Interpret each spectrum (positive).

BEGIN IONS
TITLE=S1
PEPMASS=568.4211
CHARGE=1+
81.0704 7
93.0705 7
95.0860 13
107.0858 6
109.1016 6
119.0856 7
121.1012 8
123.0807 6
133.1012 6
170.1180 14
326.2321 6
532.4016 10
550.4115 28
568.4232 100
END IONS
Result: The ion is C32H58NO7+. It comes off at 535 s.
Peak assignments: 568.4232 C32H58NO7+ (precursor) | 550.4115 C32H56NO6+ | 532.4016 C32H54NO5+ | 170.1180 C9H16NO2+ | 133.1012 C10H13+ | 123.0807 C8H11O+ | 121.1012 C9H13+ | 119.0856 C9H11+ | 109.1016 C8H13+ | 107.0858 C8H11+ | 95.0860 C7H11+ | 93.0705 C7H9+ | 81.0704 C6H9+

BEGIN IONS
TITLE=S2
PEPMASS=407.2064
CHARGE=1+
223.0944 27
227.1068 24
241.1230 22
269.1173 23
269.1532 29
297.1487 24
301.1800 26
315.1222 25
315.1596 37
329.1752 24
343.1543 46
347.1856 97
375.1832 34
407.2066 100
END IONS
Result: C22H31O7+; most likely C22H30O7 as [M+H]+. No structure assigned. It comes off at 501 s.
Peak assignments: 407.2066 C22H31O7+ (precursor) | 347.1856 C20H27O5+ | 343.1543 C20H23O5+ | 329.1752 C20H25O4+ | 315.1596 C19H23O4+ | 301.1800 C19H25O3+ | 297.1487 C19H21O3+ | 241.1230 C16H17O2+ | 227.1068 C15H15O2+

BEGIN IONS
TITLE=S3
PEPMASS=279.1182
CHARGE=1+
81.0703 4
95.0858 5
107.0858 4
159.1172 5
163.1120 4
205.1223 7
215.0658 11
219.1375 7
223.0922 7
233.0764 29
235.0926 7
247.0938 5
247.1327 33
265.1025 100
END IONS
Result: No confident match or formula. It comes off at 538 s.

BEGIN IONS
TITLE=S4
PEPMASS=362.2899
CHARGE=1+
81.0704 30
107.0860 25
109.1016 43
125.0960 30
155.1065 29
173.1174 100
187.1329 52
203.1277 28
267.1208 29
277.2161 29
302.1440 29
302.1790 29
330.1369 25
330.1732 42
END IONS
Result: The ion is C19H40NO5+. It comes off at 533 s.
Peak assignments: 277.2161 C18H29O2+ | 203.1277 C10H19O4+ | 187.1329 C10H19O3+ | 173.1174 C9H17O3+ | 155.1065 C9H15O2+ | 125.0960 C8H13O+ | 109.1016 C8H13+ | 107.0860 C8H11+ | 81.0704 C6H9+

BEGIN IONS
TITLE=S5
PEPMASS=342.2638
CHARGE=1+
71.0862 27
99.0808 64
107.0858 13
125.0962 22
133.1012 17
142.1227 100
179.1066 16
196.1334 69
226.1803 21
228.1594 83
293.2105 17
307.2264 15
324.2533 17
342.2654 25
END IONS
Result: Ion formula probably C19H36NO4+. It comes off at 493 s.
Peak assignments: 342.2654 C19H36NO4+ (precursor) | 324.2533 C19H34NO3+ | 228.1594 C12H22NO3+ | 226.1803 C13H24NO2+ | 196.1334 C11H18NO2+ | 179.1066 C11H15O2+ | 142.1227 C8H16NO+ | 133.1012 C10H13+ | 125.0962 C8H13O+ | 107.0858 C8H11+ | 99.0808 C6H11O+ | 71.0862 C5H11+

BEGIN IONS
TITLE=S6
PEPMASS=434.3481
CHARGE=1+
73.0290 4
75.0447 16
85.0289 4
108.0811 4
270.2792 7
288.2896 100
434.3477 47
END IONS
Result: The ion is C23H48NO6+. It comes off at 524 s.
Peak assignments: 434.3477 C23H48NO6+ (precursor) | 288.2896 C17H38NO2+ | 270.2792 C17H36NO+ | 85.0289 C4H5O2+ | 75.0447 C3H7O2+

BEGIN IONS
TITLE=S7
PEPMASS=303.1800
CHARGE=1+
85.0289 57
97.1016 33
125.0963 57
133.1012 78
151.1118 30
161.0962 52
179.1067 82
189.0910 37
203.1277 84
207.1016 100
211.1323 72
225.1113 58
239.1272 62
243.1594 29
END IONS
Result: C15H27O6+; most likely C15H26O6 as [M+H]+. No structure assigned. It comes off at 526 s.
Peak assignments: 243.1594 C13H23O4+ | 207.1016 C12H15O3+ | 203.1277 C10H19O4+ | 189.0910 C12H13O2+ | 161.0962 C11H13O+ | 151.1118 C10H15O+ | 133.1012 C10H13+ | 125.0963 C8H13O+ | 97.1016 C7H13+ | 85.0289 C4H5O2+

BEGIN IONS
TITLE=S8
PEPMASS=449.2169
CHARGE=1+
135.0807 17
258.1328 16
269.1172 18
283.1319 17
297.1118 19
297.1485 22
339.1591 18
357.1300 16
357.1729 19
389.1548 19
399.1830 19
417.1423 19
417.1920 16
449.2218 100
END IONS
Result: The ion is C24H33O8+. It comes off at 516 s.
Peak assignments: 449.2218 C24H33O8+ (precursor) | 417.1920 C23H29O7+ | 339.1591 C21H23O4+ | 297.1485 C19H21O3+ | 269.1172 C17H17O3+ | 135.0807 C9H11O+

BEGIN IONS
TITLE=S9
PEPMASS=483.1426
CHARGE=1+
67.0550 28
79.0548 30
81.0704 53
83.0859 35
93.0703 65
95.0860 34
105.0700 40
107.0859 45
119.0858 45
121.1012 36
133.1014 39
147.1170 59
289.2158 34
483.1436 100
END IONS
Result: Level 4: C24H28O8 | [M+K]+. It comes off at 530 s.
Peak assignments: 483.1436 C24H28KO8+ (precursor) | 147.1170 C11H15+ | 133.1014 C10H13+ | 121.1012 C9H13+ | 119.0858 C9H11+ | 107.0859 C8H11+ | 105.0700 C8H9+ | 95.0860 C7H11+ | 93.0703 C7H9+ | 83.0859 C6H11+ | 81.0704 C6H9+ | 79.0548 C6H7+ | 67.0550 C5H7+

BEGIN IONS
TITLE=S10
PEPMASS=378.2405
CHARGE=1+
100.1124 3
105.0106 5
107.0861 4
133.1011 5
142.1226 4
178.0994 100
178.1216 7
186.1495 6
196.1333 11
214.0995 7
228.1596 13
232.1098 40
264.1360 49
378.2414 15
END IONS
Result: Ion C18H37NO5P+; neutral C18H36NO5P, RDBE 2; structure open. It comes off at 494 s.
Peak assignments: 378.2414 C18H37NO5P+ (precursor) | 264.1360 C11H23NO4P+ | 232.1098 C10H19NO3P+ | 196.1333 C11H18NO2+ | 186.1495 C10H20NO2+ | 133.1011 C10H13+

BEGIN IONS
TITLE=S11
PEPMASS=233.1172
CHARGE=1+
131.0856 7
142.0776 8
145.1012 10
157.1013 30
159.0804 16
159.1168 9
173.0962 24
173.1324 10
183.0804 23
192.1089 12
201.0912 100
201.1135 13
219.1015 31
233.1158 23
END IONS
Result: The ion is C14H17O3+. It comes off at 529 s.
Peak assignments: 233.1158 C14H17O3+ (precursor) | 219.1015 C13H15O3+ | 201.0912 C13H13O2+ | 183.0804 C13H11O+ | 173.0962 C12H13O+ | 159.1168 C12H15+ | 159.0804 C11H11O+ | 157.1013 C12H13+ | 145.1012 C11H13+ | 131.0856 C10H11+

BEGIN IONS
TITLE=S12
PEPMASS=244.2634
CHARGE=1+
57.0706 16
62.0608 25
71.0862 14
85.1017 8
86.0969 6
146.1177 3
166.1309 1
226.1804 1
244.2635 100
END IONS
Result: C15H34NO+; most likely C15H33NO as [M+H]+. No structure assigned. It comes off at 530 s.
Peak assignments: 244.2635 C15H34NO+ (precursor) | 86.0969 C5H12N+ | 85.1017 C6H13+ | 71.0862 C5H11+ | 62.0608 C2H8NO+ | 57.0706 C4H9+
Structure candidates for C15H33NO [M+H]+, most likely first: 2-(tridecan-2-ylamino)ethanol, CCCCCCCCCCCC(C)NCCO (0.15) | not listed (0.85)

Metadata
Source given for the study: environmental samples
Study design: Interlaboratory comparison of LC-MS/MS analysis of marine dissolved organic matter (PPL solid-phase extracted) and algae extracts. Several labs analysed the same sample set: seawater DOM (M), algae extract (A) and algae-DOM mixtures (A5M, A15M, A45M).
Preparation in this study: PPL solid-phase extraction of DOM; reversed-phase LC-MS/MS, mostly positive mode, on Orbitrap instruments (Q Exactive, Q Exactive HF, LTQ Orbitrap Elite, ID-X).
Sample metadata: material: algae extract 45% in marine DOM; extract: PPL solid-phase extraction; method: laboratory 7
Data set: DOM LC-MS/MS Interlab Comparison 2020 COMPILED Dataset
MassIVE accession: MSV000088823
